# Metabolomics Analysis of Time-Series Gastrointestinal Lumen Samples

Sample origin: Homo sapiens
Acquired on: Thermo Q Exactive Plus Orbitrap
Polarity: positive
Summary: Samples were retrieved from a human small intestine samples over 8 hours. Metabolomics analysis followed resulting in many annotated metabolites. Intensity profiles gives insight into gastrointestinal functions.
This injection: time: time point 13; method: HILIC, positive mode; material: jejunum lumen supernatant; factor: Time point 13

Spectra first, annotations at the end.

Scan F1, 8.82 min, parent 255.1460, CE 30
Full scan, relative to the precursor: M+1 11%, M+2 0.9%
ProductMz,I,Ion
83.0606,14,C4H7N2+
93.0448,11,C5H5N2+
110.0716,999,C5H8N3+
138.0666,71,C6H8N3O+
156.0772,75,C6H10N3O2+ loss of C5H9NO
164.1186,36,C9H14N3+ loss of C2H5NO3
209.1403,153,C10H17N4O+ loss of CH2O2
237.1354,104,C11H17N4O2+ loss of H2O
255.1460,415,precursor
Scan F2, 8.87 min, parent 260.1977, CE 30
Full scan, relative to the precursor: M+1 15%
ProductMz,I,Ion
70.0653,10,
84.0810,999,C5H10N+
86.0966,23,C5H12N+
101.1076,66,C5H13N2+
129.1025,223,C6H13N2O+
130.0867,29,C6H12NO2+
147.1131,127,C6H15N2O2+
197.1658,13,C11H21N2O+ loss of CH5NO2
242.1865,14,C12H24N3O2+ loss of H2O
243.1710,180,C12H23N2O3+ loss of NH3
260.1975,443,precursor
Scan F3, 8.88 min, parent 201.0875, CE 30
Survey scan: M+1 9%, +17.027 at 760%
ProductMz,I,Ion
83.0605,69,C4H7N2+
84.0446,935,C4H6NO+
90.0552,999,C3H8NO2+
110.0603,15,
127.0868,13,
155.0819,266,C7H11N2O2+ loss of CH2O2
156.0659,56,C7H10NO3+ loss of CH3NO
183.0770,39,
201.0874,206,precursor
Scan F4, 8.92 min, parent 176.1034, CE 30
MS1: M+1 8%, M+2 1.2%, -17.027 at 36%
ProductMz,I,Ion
70.0653,315,C4H8N+
113.0712,457,C5H9N2O+ loss of CH5NO2
114.0553,79,C5H8NO2+ loss of CH6N2O
115.0869,141,C5H11N2O+ loss of CH3NO2
116.0709,86,C5H10NO2+ (piece *CCCC(N)C(=O)O)
130.0975,13,C5H12N3O+ loss of CH2O2
133.0977,12,C5H13N2O2+ loss of HNCO
141.0662,20,C6H9N2O2+ loss of H2O + NH3
142.0504,11,
159.0768,999,C6H11N2O3+ loss of NH3
159.1088,10,
176.1045,51,precursor
Scan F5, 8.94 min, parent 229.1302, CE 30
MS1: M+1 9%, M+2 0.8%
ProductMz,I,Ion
70.0653,766,C4H8N+
72.0809,22,
86.0713,17,C3H8N3+
114.0665,482,C4H8N3O+
116.0709,520,C5H10NO2+
138.1034,17,
166.0980,333,C8H12N3O+ loss of CH5NO2
168.1131,13,
184.1085,96,C8H14N3O2+ loss of CH3NO
211.1194,58,C9H15N4O2+ loss of H2O
212.1036,107,C9H14N3O3+ loss of NH3
229.1302,999,precursor
Scan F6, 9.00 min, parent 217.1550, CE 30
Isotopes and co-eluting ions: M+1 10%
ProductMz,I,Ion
53.0391,17,
57.0703,21,
70.0653,42,C4H8N+
84.0810,999,C5H10N+
88.0758,54,C4H10NO+
95.0493,41,C6H7O+
96.0527,55,
106.0484,19,
130.0866,904,C6H12NO2+ loss of C4H9NO
142.9964,124,
143.9996,138,
153.1388,20,
154.1230,67,C9H16NO+ loss of CH5NO2
159.1132,21,
160.0228,83,
161.0263,118,
172.1334,46,C9H18NO2+ loss of CH3NO
217.1553,645,precursor
Scan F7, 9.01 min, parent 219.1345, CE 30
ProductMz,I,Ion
53.0390,35,
84.0446,115,C4H6NO+
84.0810,999,C5H10N+
90.0552,98,C3H8NO2+
95.0494,125,C6H7O+
102.0552,104,C4H8NO2+
105.0450,43,C6H5N2+
130.0504,164,C5H8NO3+ loss of C4H11NO
130.0866,841,C6H12NO2+ loss of C3H7NO2
141.0009,166,
148.0608,780,C5H10NO4+ loss of C4H9N
155.0820,40,C7H11N2O2+ loss of C2H8O2
156.1024,130,C8H14NO2+ loss of CH5NO2
173.0928,34,
184.0613,40,
201.0877,118,
201.1238,16,
219.1348,298,precursor
Scan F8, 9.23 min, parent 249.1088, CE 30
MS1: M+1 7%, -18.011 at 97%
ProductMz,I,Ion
56.0499,25,C3H6N+
74.0602,183,C3H8NO+
84.0446,395,C4H6NO+
84.0808,33,
102.0552,335,C4H8NO2+ (piece *C(N)CCC(=O)O)
120.0658,999,C4H10NO3+ (piece *NC(C(=O)O)C(C)O)
130.0500,84,C5H8NO3+ (piece *C(=O)C(N)CCC(=O)O)
130.0870,27,
140.0708,122,C7H10NO2+
148.0608,23,
167.0818,38,C8H11N2O2+ loss of CH6O4
169.0614,29,C7H9N2O3+ loss of C2H8O3
185.0924,130,C8H13N2O3+ loss of CH2O2 + H2O
213.0874,365,C9H13N2O4+ loss of 2 H2O
231.0777,12,
231.0981,800,C9H15N2O5+ loss of H2O
249.1095,26,precursor

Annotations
F1 (255.1460): C11H18N4O3, [M+H]+: histidyl-dl-valine or an isomer (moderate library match). [nH]1cnc(CC(N)C(=O)NC(C(=O)O)C(C)C)c1
F2 (260.1977): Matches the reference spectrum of H-Lys-Leu-OH. Formula C12H25N3O3, ion [M+H]+, structure C(C(C)C)C(NC(=O)C(N)CCCCN)C(=O)O. Regioisomers cannot be ruled out by MS2. Belongs to Organic acids and derivatives / Carboxylic acids and derivatives.
F3 (201.0875): Composition C8H13N2O4+; not identified further. Likely class: Carboxylic acids and derivatives.
F4 (176.1034): Putatively Citrulline (C6H13N3O3, [M+H]+): NC(=O)NCCCC(N)C(=O)O. (Organic acids and derivatives > Carboxylic acids and derivatives)
F5 (229.1302): N(delta)-(5-Methyl-4-oxo-2-imidazolin-2-yl)ornithine, C9H16N4O3, [M+H]+, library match (level 2). SMILES CC1N=C(NCCCC(N)C(=O)O)NC1=O Could also be Cc1[nH]c(NCCCC(N)C(=O)O)nc1O.
F6 (217.1550): Likely formula C10H20N2O3 ([M+H]+, ion C10H21N2O3+). Likely class: Carboxylic acids and derivatives.
Ranked candidates for C10H20N2O3 [M+H]+: 2-amino-6-morpholin-4-ylhexanoic acid, NC(CCCCN1CCOCC1)C(=O)O (6%) | NC(CCCCNCCCC=O)C(=O)O (in silico) (4%) | something else (90%)
F7 (219.1345): Likely formula C9H18N2O4 ([M+H]+, ion C9H19N2O4+).
F8 (249.1088): Level 2: Glu-Thr | C9H16N2O6 | [M+H]+ | CC(O)C(NC(=O)C(N)CCC(=O)O)C(=O)O
